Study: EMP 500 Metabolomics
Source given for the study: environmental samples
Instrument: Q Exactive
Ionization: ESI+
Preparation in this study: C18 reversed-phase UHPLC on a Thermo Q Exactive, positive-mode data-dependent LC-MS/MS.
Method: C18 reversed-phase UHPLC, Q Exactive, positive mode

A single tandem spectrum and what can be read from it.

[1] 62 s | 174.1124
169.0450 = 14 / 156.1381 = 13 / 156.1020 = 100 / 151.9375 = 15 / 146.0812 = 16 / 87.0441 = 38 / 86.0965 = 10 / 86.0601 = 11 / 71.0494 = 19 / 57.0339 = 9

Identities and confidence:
1 (174.1124): Ion C8H16NO3+, likely [M+H]+ of C8H15NO3; structure open.
Peak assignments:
156.1020 C8H14NO2+ (H2O lost)
146.0812 C6H12NO3+ (C2H4 lost)
87.0441 C4H7O2+ (C4H9NO lost)
86.0965 C5H12N+ (C3H4O3 lost)
86.0601 C4H8NO+ (C4H8O2 lost)
71.0494 C4H7O+ (C4H9NO2 lost)
57.0339 C3H5O+ (C5H11NO2 lost)
